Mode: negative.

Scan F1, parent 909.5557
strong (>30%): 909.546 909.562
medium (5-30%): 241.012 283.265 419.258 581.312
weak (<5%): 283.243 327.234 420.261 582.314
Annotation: Level 3: PI 18:0_22:6 | C49H83O13P | [M-H]-. Chain lengths come from the fragments; sn-positions and double-bond positions are open. tR 9.5 min.
Peaks:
  241.012 = C6H10O8P-
  283.243 = C21H31-
  283.265 = C18H35O2-
  581.312 = C27H50O11P-
  909.546 = C49H82O13P- (precursor)

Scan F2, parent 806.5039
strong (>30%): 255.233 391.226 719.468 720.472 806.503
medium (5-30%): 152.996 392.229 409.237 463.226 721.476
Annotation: Ion C44H73NO10P-, likely [M-H]- of C44H74NO10P; structure open. Class: Glycerophospholipids. tR 8.9 min.
Peaks:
  152.996 = C3H6O5P-
  255.233 = C16H31O2-
  463.226 = C25H36O6P-
  806.503 = C44H73NO10P- (precursor)

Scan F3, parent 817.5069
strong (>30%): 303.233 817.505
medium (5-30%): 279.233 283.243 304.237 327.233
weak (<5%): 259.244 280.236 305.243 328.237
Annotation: [M-H]- of PG 20:4_20:4, C46H75O10P (rule-based lipid annotation). Double-bond positions are not determined. tR 8.5 min.
Peaks:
  259.244 = C19H31-
  279.233 = C18H31O2-
  283.243 = C21H31-
  303.233 = C20H31O2-
  817.505 = C46H74O10P- (precursor)

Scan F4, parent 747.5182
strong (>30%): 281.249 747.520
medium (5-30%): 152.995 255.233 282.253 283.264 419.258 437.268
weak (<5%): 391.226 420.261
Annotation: PG 16:0_18:1, C40H77O10P, [M-H]-; phosphatidylglycerol (or its isomer BMP) by its class-specific fragments. tR 9.4 min.
Peaks:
  152.995 = C3H6O5P-
  255.233 = C16H31O2-
  281.249 = C18H33O2-
  283.264 = C18H35O2-
  419.258 = C21H40O6P-
  437.268 = C21H42O7P-
  747.520 = C40H76O10P- (precursor)

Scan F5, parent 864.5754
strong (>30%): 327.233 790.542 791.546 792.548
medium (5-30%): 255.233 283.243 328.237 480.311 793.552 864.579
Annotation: Level 3: C46H80NO8P | [M+CH3COO]- | PC 16:0_22:6 or isomer. Chain lengths come from the fragments; sn-positions and double-bond positions are open. Class: phosphatidylcholine. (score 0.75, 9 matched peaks). tR 9.8 min.
Peaks:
  255.233 = C16H31O2-
  283.243 = C21H31-
  864.579 = C48H83NO10P- (precursor)

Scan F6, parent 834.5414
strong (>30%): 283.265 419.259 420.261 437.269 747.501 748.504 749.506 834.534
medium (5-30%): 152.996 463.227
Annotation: The ion is C46H77NO10P-. Class: Glycerophospholipids. tR 9.5 min.
Peaks:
  152.996 = C3H6O5P-
  283.265 = C18H35O2-
  463.227 = C25H36O6P-
  834.534 = C46H77NO10P- (precursor)

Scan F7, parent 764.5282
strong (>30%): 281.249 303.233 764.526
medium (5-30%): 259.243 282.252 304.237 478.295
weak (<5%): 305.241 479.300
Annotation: Lipid: PE 18:1_20:4 (C43H76NO8P, [M-H]-). tR 10.2 min.
Peaks:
  259.243 = C19H31-
  281.249 = C18H33O2-
  303.233 = C20H31O2-
  478.295 = C23H45NO7P-
  764.526 = C43H75NO8P- (precursor)

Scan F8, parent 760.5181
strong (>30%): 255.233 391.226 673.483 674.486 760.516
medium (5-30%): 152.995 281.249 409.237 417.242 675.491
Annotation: Level 3: PS 16:0_18:1 | C40H76NO10P | [M-H]-. tR 9.4 min.
Peaks:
  152.995 = C3H6O5P-
  255.233 = C16H31O2-
  281.249 = C18H33O2-
  673.483 = C37H70O8P- loss of C3H5NO2
  760.516 = C40H75NO10P- (precursor)

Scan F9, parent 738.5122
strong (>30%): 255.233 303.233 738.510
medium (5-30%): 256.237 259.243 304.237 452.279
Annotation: Lipid: PE 16:0_20:4 (C41H74NO8P, [M-H]-). tR 10.0 min.
Peaks:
  255.233 = C16H31O2-
  259.243 = C19H31-
  303.233 = C20H31O2-
  452.279 = C21H43NO7P-
  738.510 = C41H73NO8P- (precursor)

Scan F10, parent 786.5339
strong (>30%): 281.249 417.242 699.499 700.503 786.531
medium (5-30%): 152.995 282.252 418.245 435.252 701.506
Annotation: [M-H]- of PS 18:1_18:1, C42H78NO10P (rule-based lipid annotation). tR 9.5 min.
Peaks:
  152.995 = C3H6O5P-
  281.249 = C18H33O2-
  435.252 = C21H40O7P-
  786.531 = C42H77NO10P- (precursor)

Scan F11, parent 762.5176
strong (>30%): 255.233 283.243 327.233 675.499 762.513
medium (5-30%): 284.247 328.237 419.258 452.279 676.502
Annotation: Ion C43H73NO8P-, likely [M-H]- of C43H74NO8P; structure open. Class: Glycerophospholipids. tR 10.0 min.
Peaks:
  255.233 = C16H31O2-
  283.243 = C21H31-
  762.513 = C43H73NO8P- (precursor)

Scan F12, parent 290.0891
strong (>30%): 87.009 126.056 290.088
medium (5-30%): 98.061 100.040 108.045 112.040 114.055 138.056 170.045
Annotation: Ion C11H16NO8-, likely [M-H]- of C11H17NO8; structure open. tR 8.9 min.
Candidates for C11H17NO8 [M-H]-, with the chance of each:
  0.44 5-N-Acetyl-2-deoxy-2,3-didehydro-neuraminic acid, CC(=O)NC1C(O)C=C(C(=O)O)OC1C(O)C(O)CO
  0.07 N-acetyl-2,7-anhydro-alpha-neuraminic acid, CC(=O)NC1C(O)CC2(C(=O)O)OC(C(O)CO)C1O2
  0.05 COC1(C(=O)O)CC(O)C(NC(C)=O)C(C(=O)CO)O1
  0.05 CC(=O)NC(C1C=C(O)C(=O)O1)C(O)C(O)C(O)CO
  0.39 something else
Peaks:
  87.009 = C3H3O3-
  98.061 = C5H8NO-
  100.040 = C4H6NO2-
  108.045 = C6H6NO-
  112.040 = C5H6NO2-
  114.055 = C5H8NO2-
  126.056 = C6H8NO2-
  138.056 = C7H8NO2-
  170.045 = C7H8NO4-
  290.088 = C11H16NO8- (precursor)
